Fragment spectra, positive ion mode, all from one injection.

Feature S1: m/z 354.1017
123.045	15	C7H7O2+
133.065	8	C9H9O+
137.083	6
143.049	4	C10H7O+
147.043	9
151.099	8
152.106	12
161.060	18	C10H9O2+ (loss of C6H11NO4S)
171.045	11	C11H7O2+ (loss of C5H13NO4S)
189.055	100	C11H9O3+ (loss of C5H11NO3S)
190.058	14
274.145	56	C16H20NO3+ (loss of SO3)
275.147	12
354.103	11	C16H20NO6S+ (precursor)
-> Likely formula C16H19NO6S ([M+H]+, ion C16H20NO6S+). Observed at 4.0 min.
Structure candidates for C16H19NO6S [M+H]+, most likely first: O=C(C=CC=Cc1ccc(O)c(OS(=O)(=O)O)c1)N1CCCCC1 (in silico) (0.08); O=C(C=CC=Cc1ccc(OS(=O)(=O)O)c(O)c1)N1CCCCC1 (in silico) (0.07); none of these (0.85)

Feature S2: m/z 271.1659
83.061	5	C4H7N2+ (loss of C9H16O4)
83.087	2
84.045	48	C4H6NO+ (loss of C9H17NO3)
85.029	4	C4H5O2+ (loss of C9H18N2O2)
97.101	5	C7H13+ (loss of C6H10N2O4)
101.072	3
102.056	3
125.096	6	C8H13O+ (loss of C5H10N2O3)
129.065	7
130.050	100	C5H8NO3+ (loss of C8H15NO)
131.053	5
142.124	4	C8H16NO+ (loss of C5H7NO3)
147.077	13	C5H11N2O3+ (loss of C8H12O)
-> Likely formula C13H22N2O4 ([M+H]+, ion C13H23N2O4+). Likely class: Carboxylic acids and derivatives. Observed at 3.4 min.

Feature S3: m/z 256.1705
152.062	20	C12H8+•
153.066	3
165.070	20
166.077	10
167.086	100	C13H11+ (loss of C4H11NO)
168.089	13
-> Composition C17H22NO+; not identified further. Likely class: Benzene and substituted derivatives. Observed at 4.0 min.

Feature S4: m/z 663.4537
383.142	8	C22H24O4P+
439.203	27
440.210	8
495.266	100	C30H40O4P+ (loss of C12H24)
496.270	31
497.272	4
551.329	64	C34H48O4P+ (loss of C8H16)
552.333	20
553.341	5
607.393	39	C38H56O4P+ (loss of C4H8)
608.396	14
663.453	16	C42H64O4P+ (precursor)
-> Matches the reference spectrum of Tris(2,4-di-tert-butylphenyl)phosphate. Formula C42H63O4P, ion [M+H]+, structure CC(C)(C)c1ccc(OP(=O)(Oc2ccc(C(C)(C)C)cc2C(C)(C)C)Oc2ccc(C(C)(C)C)cc2C(C)(C)C)c(C(C)(C)C)c1. Stereochemistry is not determined. Compound class: Organic phosphoric acids and derivatives. Observed at 10.9 min.

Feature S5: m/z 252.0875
89.039	12	C7H5+ (loss of C5H9NO5)
106.042	2
117.034	47	C8H5O+ (loss of C4H9NO4)
118.037	6
134.035	7
135.046	3
145.029	100	C9H5O2+ (loss of C3H9NO3)
146.031	10
149.061	36	C9H9O2+ (loss of C3H5NO3)
150.063	4
177.055	64	C10H9O3+ (loss of C2H5NO2)
178.060	6
206.084	3
207.091	4
-> Composition C12H14NO5+; not identified further. Observed at 2.6 min.

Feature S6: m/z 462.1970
209.118	100	C12H17O3+
210.121	12
251.128	34	C14H19O4+
252.131	6
406.178	3
-> Likely formula C20H28O11 ([M+NH4]+, ion C20H32NO11+). Observed at 4.7 min.

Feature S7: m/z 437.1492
153.070	8	C12H9+
178.078	12	C14H10+•
180.081	34	C13H10N+
181.084	5
190.066	27	C14H8N+
191.071	8
192.069	9
203.059	4	C8H12ClN2O2+ (*n1c(CCCC)nc(Cl)c1C(=O)O)
205.076	4	C14H9N2+
206.084	18	C14H10N2+•
207.092	100	C14H11N2+
208.095	14
235.098	27	C14H11N4+ (*Cc1ccc(-c2ccccc2-c2nn[nH]n2)cc1)
236.102	4
-> Level 2: Losartan carboxylic acid | C22H21ClN6O2 | [M+H]+ | c1(Cn2c(CCCC)nc(Cl)c2C(=O)O)ccc(-c2ccccc2-c2nn[nH]n2)cc1. Belongs to Benzene and substituted derivatives. Observed at 5.1 min.

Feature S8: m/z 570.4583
89.060	70	C4H9O2+
133.087	100	C6H13O3+
134.088	9
177.114	56
195.128	6
327.200	8
328.211	5
371.229	41	C16H35O9+ (loss of C13H29N)
372.234	6
-> Likely formula C29H60O9 ([M+NH4]+, ion C29H64NO9+). Likely class: Organooxygen compounds. Observed at 7.4 min.
Structure candidates for C29H60O9 [M+NH4]+, most likely first: CCCCCCCCCCCC(C)OCCOCCOCCOCCOCCOCCOCCOCCO (0.26); CCCCCCCCCCCCCOCCOCCOCCOCCOCCOCCOCCOCCO (0.14); CCCCCCCCCCC(CC)OCCOCCOCCOCCOCCOCCOCCOCCO (in silico) (0.04); CCCCCCC(CCCCCC)OCCOCCOCCOCCOCCOCCOCCOCCO (in silico) (0.03); none of these (0.53)

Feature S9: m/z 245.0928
115.055	24	C9H7+ (loss of C4H6N2O3)
142.066	21	C10H8N+ (loss of C3H5NO3)
170.060	100	C11H8NO+ (loss of C2H5NO2)
171.064	10
-> Likely formula C13H12N2O3 ([M+H]+, ion C13H13N2O3+). Observed at 3.3 min.
Structure candidates for C13H12N2O3 [M+H]+, most likely first: Indolyl-3-acryloylglycine, O=C(O)CNC(=O)C=Cc1c[nH]c2ccccc12 (0.30); 2-[3-(1H-indol-2-yl)prop-2-enoylamino]acetic acid, O=C(O)CNC(=O)C=Cc1cc2ccccc2[nH]1 (0.18); none of these (0.52)

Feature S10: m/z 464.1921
112.075	2
137.060	12	C8H9O2+
143.049	2
175.075	3
203.071	81	C12H11O3+
204.073	11
288.160	100	C17H22NO3+ (loss of C6H8O6)
289.164	20
290.168	2
464.192	5	C23H30NO9+ (precursor)
-> Likely formula C23H29NO9 ([M+H]+, ion C23H30NO9+). Likely class: Organooxygen compounds. Observed at 4.0 min.
Structure candidates for C23H29NO9 [M+H]+, most likely first: COc1cc(C=CC=CC(=O)N2CCCCC2)ccc1OC1OC(C(=O)O)C(O)C(O)C1O (in silico) (0.21); COc1ccc(C=CC=CC(=O)N2CCCCC2)cc1OC1OC(C(=O)O)C(O)C(O)C1O (in silico) (0.03); none of these (0.76)

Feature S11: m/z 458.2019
141.019	8	C6H5O4+
151.075	100	C9H11O2+
152.080	13
175.077	5	C11H11O2+
203.110	2
207.094	14
208.095	3
229.122	3
247.133	21	C15H19O3+
248.137	5
265.145	5	C15H21O4+ (loss of C6H11NO6)
-> Likely formula C21H28O10 ([M+NH4]+, ion C21H32NO10+). Likely class: Organooxygen compounds. Observed at 3.7 min.
Structure candidates for C21H28O10 [M+NH4]+, most likely first: gamma-CEHC glucuronide, Cc1c(OC2OC(C(=O)O)C(O)C(O)C2O)cc2c(c1C)OC(C)(CCC(=O)O)CC2 (0.45); none of these (0.55)

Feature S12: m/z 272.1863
83.086	10	C6H11+ (loss of C8H15NO4)
85.029	100	C4H5O2+ (loss of C10H21NO2)
86.033	4
129.090	4
144.103	9	C7H14NO2+ (loss of C7H12O2)
213.112	21	C11H17O4+ (loss of C3H9N)
214.117	3
272.186	22	C14H26NO4+ (precursor)
-> Level 3: CAR 7:1 | C14H25NO4 | [M+H]+. Observed at 3.0 min.

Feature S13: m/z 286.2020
85.029	100	C4H5O2+
86.032	4
97.102	2
144.102	12	C7H14NO2+ (loss of C8H14O2)
227.128	11	C12H19O4+ (loss of C3H9N)
286.203	16	C15H28NO4+ (precursor)
-> Composition C15H28NO4+; not identified further. Observed at 3.6 min.

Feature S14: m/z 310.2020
79.055	6	C6H7+
81.071	12	C6H9+
85.029	100	C4H5O2+
86.032	5
93.071	4	C7H9+
105.070	9	C8H9+
121.101	4
131.086	5	C10H11+ (loss of C7H17NO4)
144.102	11	C7H14NO2+ (loss of C10H14O2)
147.081	3
149.097	4	C10H13O+ (loss of C7H15NO3)
157.050	10	C7H9O4+ (loss of C10H19N)
251.129	5	C14H19O4+ (loss of C3H9N)
310.203	11	C17H28NO4+ (precursor)
-> Fragments are those of a acylcarnitine. Mass fits CAR 10:3, C17H27NO4, as [M+H]+. Observed at 3.9 min.

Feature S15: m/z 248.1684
69.071	21	C5H9+ (loss of C7H17NO2S)
79.055	10	C6H7+ (loss of C6H19NO2S)
81.071	9	C6H9+ (loss of C6H17NO2S)
83.086	15	C6H11+ (loss of C6H15NO2S)
93.070	32	C7H9+ (loss of C5H17NO2S)
95.086	19	C7H11+ (loss of C5H15NO2S)
97.066	29	C6H9O+ (loss of C6H17NOS)
107.086	37	C8H11+ (loss of C4H15NO2S)
109.101	20	C8H13+ (loss of C4H13NO2S)
111.081	9	C7H11O+ (loss of C5H15NOS)
135.117	100	C10H15+ (loss of C2H11NO2S)
143.089	12	C8H15S+ (loss of C4H11NO2)
153.128	54	C10H17O+ (loss of C2H9NOS)
171.138	11	C10H19O2+ (loss of C2H7NS)
-> Composition C12H26NO2S+; not identified further. This ion alone may not settle the call. Observed at 4.3 min.

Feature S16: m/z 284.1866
85.029	100	C4H5O2+ (loss of C11H21NO2)
86.033	11
95.086	22	C7H11+ (loss of C8H15NO4)
107.087	7
123.080	16	C8H11O+ (loss of C7H15NO3)
131.087	11	C10H11+ (loss of C5H15NO4)
144.102	15	C7H14NO2+ (loss of C8H12O2)
169.105	9
197.082	14	C10H13O4+ (loss of C5H13N)
197.133	8
211.150	10
225.113	8	C12H17O4+ (loss of C3H9N)
239.181	12
284.187	13	C15H26NO4+ (precursor)
-> Level 3: CAR 8:2 | C15H25NO4 | [M+H]+. The chain is known only by its carbons and double bonds. Observed at 3.2 min.

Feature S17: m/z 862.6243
252.269	10	C17H34N+
253.273	3
264.270	100	C18H34N+
265.274	21
282.280	19	C18H36NO+
490.504	3
502.500	9	C34H64NO+
503.502	4
520.509	48	C34H66NO2+
521.513	18
522.516	3
682.559	2
844.617	9	C46H86NO12+ (loss of H2O)
845.624	4
-> C46H87NO13, seen as [M+H]+: Hex2Cer 18:1;O2/16:0. (dihexosylceramide). Observed at 9.3 min.

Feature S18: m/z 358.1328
86.097	40	C5H12N+
112.077	8	C6H10NO+
121.065	3
127.099	11
131.048	5
140.108	3
147.080	7	C10H11O+
149.061	12	C9H9O2+
154.122	3
168.139	11	C10H18NO+ (loss of C6H6O5S)
193.087	8	C11H13O3+ (loss of C5H11NO3S)
260.165	3
278.175	100	C16H24NO3+ (loss of SO3)
279.180	18
-> Likely formula C16H23NO6S ([M+H]+, ion C16H24NO6S+). Observed at 3.9 min.
Structure candidates for C16H23NO6S [M+H]+, most likely first: Desmethyltetrahydropiperine sulfate, O=C(CCCCc1ccc(O)c(OS(=O)(=O)O)c1)N1CCCCC1 (0.42); O=C(CCCCc1ccc(OS(=O)(=O)O)c(O)c1)N1CCCCC1 (in silico) (0.07); none of these (0.51)

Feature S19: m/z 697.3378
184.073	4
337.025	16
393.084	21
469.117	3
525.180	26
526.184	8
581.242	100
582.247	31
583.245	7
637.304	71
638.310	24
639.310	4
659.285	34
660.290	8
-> Not annotated. Observed at 8.1 min.

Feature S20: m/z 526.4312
89.060	53
133.086	100
134.090	10
151.097	6	C6H15O4+
177.113	37
178.114	5
239.150	6	C10H23O6+
267.119	4
283.175	18	C12H27O7+
327.202	43	C14H31O8+ (loss of C13H29N)
328.204	14
329.209	4
-> Likely formula C27H56O8 ([M+NH4]+, ion C27H60NO8+). Observed at 7.5 min.
Structure candidates for C27H56O8 [M+NH4]+, most likely first: CCCCCCCCCCCCCOCCOCCOCCOCCOCCOCCOCCO (0.19); CCCCCCCCCCCC(C)OCCOCCOCCOCCOCCOCCOCCO (in silico) (0.10); none of these (0.71)

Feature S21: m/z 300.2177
69.070	4
85.029	100	C4H5O2+
86.033	5
111.117	8	C8H15+ (loss of C8H15NO4)
121.103	2
139.112	15	C9H15O+ (loss of C7H15NO3)
144.102	12	C7H14NO2+ (loss of C9H16O2)
171.066	3
241.144	12	C13H21O4+ (loss of C3H9N)
300.217	17	C16H30NO4+ (precursor)
-> Level 3: CAR 9:1 | C16H29NO4 | [M+H]+. Observed at 3.9 min.

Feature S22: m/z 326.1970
85.029	58	C4H5O2+
86.032	5
137.096	3
144.101	11	C7H14NO2+ (loss of C10H14O3)
165.091	99	C10H13O2+ (loss of C7H15NO3)
166.094	15
183.102	100	C10H15O3+ (loss of C7H13NO2)
184.106	11
267.123	18	C14H19O5+ (loss of C3H9N)
268.128	3
326.201	7
-> [M+H]+ of CAR 10:3;O, C17H27NO5 (rule-based lipid annotation). Observed at 4.2 min.

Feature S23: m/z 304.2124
83.086	7	C6H11+
85.029	100	C4H5O2+
86.033	3
97.100	5	C7H13+
103.039	4
125.096	6	C8H13O+ (loss of C7H17NO4)
129.077	3
144.101	19
145.049	10
145.105	3
146.061	4	C9H8NO+ (loss of C6H22O4)
159.091	3
227.128	5	C12H19O4+ (loss of C3H11NO)
304.213	35	C15H30NO5+ (precursor)
-> Fragments are those of a acylcarnitine. Mass fits CAR 8:0;O, C15H29NO5, as [M+H]+. Only the carbons, unsaturation and extra oxygens of the chain are known. Observed at 3.1 min.

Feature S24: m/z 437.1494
180.081	15	C13H10N+
185.049	4	C8H10ClN2O+
190.066	6	C14H8N+
192.080	11	C8H15ClNO2+
205.078	2	C13H14Cl+
206.084	10	C14H10N2+•
207.092	100	C14H11N2+
208.095	15
235.098	10	C14H11N4+ (*Cc1ccc(-c2ccccc2-c2nn[nH]n2)cc1)
258.103	3	C17H12N3+ (loss of C5H10ClN3O2)
313.146	2	C20H17N4+ (loss of C2H5ClN2O2)
333.092	2	C19H14ClN4+ (loss of C3H8N2O2)
355.156	3	C22H19N4O+ (loss of H3ClN2O)
391.135	3
-> C22H21ClN6O2, seen as [M+H]+. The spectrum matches Losartan carboxylic acid, CCCCc1nc(Cl)c(C(=O)O)n1Cc1ccc(-c2ccccc2-c2nn[nH]n2)cc1 (MSI level 2). Observed at 4.1 min.

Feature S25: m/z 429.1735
133.102	5	C10H13+
137.060	6	C8H9O2+
141.016	4
173.096	4
191.106	4
199.081	4
217.163	4
219.101	4
253.141	100	C12H22NaO4+ (loss of C6H8O6)
253.179	4
254.147	16
255.064	4
304.018	7
429.174	11	C18H30NaO10+ (precursor)
-> Composition C18H30NaO10+; not identified further. Observed at 3.6 min.

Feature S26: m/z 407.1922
93.070	14	C7H9+
99.081	12	C6H11O+
107.087	18
121.101	10	C9H13+
133.103	7
135.117	35	C10H15+
141.018	14	C6H5O4+
149.133	100	C11H17+
150.135	15
159.116	9
167.143	12	C11H19O+
177.127	19	C12H17O+
195.138	30	C12H19O2+
405.259	12
-> Likely formula C18H30O10 ([M+H]+, ion C18H31O10+). Observed at 3.5 min.

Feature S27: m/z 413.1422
136.063	100	C5H6N5+ protonated adenine
137.064	14
162.042	77	C6H4N5O+
163.043	12
244.049	5
268.156	7
270.031	5
281.098	39	C9H17N2O8+ (loss of C6H4N4)
282.099	5
294.036	5
-> C15H20N6O8, seen as [M+H]+. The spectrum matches N6-Threonylcarbamoyladenosine, CC(O)C(NC(=O)Nc1ncnc2c1ncn2C1OC(CO)C(O)C1O)C(=O)O (MSI level 2). Stereochemistry is not determined. (Nucleosides, nucleotides, and analogues / Purine nucleosides). Observed at 2.1 min.

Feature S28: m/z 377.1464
172.087	15	C10H10N3+
198.066	6	C11H8N3O+ (loss of C6H13NO5)
200.083	9	C11H10N3O+ (loss of C6H11NO5)
203.056	2
216.077	8
243.088	100	C12H11N4O2+ (*n1c2nc(=O)[nH]c(=O)c-2nc2cc(C)c(C)cc21)
244.092	14
245.094	2
359.134	5
377.146	30	C17H21N4O6+ (precursor)
-> [M+H]+ of Riboflavin (C17H20N4O6); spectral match. C(O)(Cn1c2nc(=O)[nH]c(=O)c-2nc2cc(C)c(C)cc21)C(O)C(O)CO. Observed at 2.8 min.

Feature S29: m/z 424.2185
93.069	9	C7H9+
107.084	7
135.118	15	C10H15+
141.019	12	C6H5O4+
149.132	100	C11H17+
150.136	11
167.144	19	C11H19O+
177.129	21
195.139	29	C12H19O2+
207.091	8
233.153	7
302.021	59
304.019	12
320.037	9
-> Composition C18H34NO10+; not identified further. This ion alone may not settle the call. Observed at 3.6 min.

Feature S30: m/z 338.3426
83.086	98	C6H11+
93.070	45	C7H9+
95.086	64	C7H11+
97.065	40	C6H9O+
97.101	100	C7H13+
100.076	55	C5H10NO+
107.086	59	C8H11+
111.081	53	C7H11O+
111.117	42	C8H15+
114.092	58	C6H12NO+
121.101	69	C9H13+
135.118	89	C10H15+
149.133	55	C11H17+ (loss of C11H27NO)
338.341	65	C22H44NO+ (precursor)
-> Composition C22H44NO+; not identified further. Likely class: Fatty Acyls. Observed at 9.1 min.

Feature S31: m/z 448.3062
145.101	44	C11H13+
147.117	14	C11H15+
149.132	20	C11H17+
199.149	16	C15H19+
201.164	10	C15H21+
213.164	11	C16H21+
215.179	13
227.180	10	C17H23+
309.258	100	C23H33+ (loss of C3H9NO5)
310.261	25
319.243	15	C24H31+ (loss of C2H11NO5)
337.253	26	C24H33O+ (loss of C2H9NO4)
355.263	44	C24H35O2+ (loss of C2H7NO3)
356.268	12
-> Composition C26H42NO5+; not identified further. Observed at 5.0 min.

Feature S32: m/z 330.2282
67.055	9	C5H7+
81.069	5	C6H9+
85.028	7	C4H5O2+
105.071	5	C8H9+
109.101	100	C8H13+
110.105	8
127.112	28	C8H15O+
133.102	5	C10H13+ (loss of C7H19NO5)
144.103	10	C7H14NO2+ (loss of C10H18O3)
171.118	6	C13H15+ (loss of C4H17NO5)
207.064	10
217.123	4
271.157	4
330.228	28	C17H32NO5+ (precursor)
-> Composition C17H32NO5+; not identified further. Observed at 3.8 min.

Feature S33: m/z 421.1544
169.052	8	C8H10ClN2+
180.081	16	C13H10N+
190.066	6	C14H8N+
192.080	15
205.079	6	C13H14Cl+
206.084	15	C14H10N2+•
207.092	100	C14H11N2+
208.095	15
235.099	7	C14H11N4+ (*Cc1ccc(-c2ccccc2-c2nn[nH]n2)cc1)
258.102	8
333.094	4
339.160	9
360.129	6
375.138	4
-> [M+H]+, C22H21ClN6O, CCCCc1nc(Cl)c(C=O)n1Cc1ccc(-c2ccccc2-c2nn[nH]n2)cc1, Losartan Carboxaldehyde [level 2]. Belongs to Organoheterocyclic compounds / Azoles. Observed at 4.3 min.

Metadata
Organism: Homo sapiens
MS platform: maXis
Study design: Human urine from 10 individuals was aliquoted in biological triplicates and stored under five different conditions. The study compares how storage method affects the urine metabolome.
Treatment: storage in fridge for 24 hours
Material: urine
Dataset: Urine Storage Study 5.16.22
Repository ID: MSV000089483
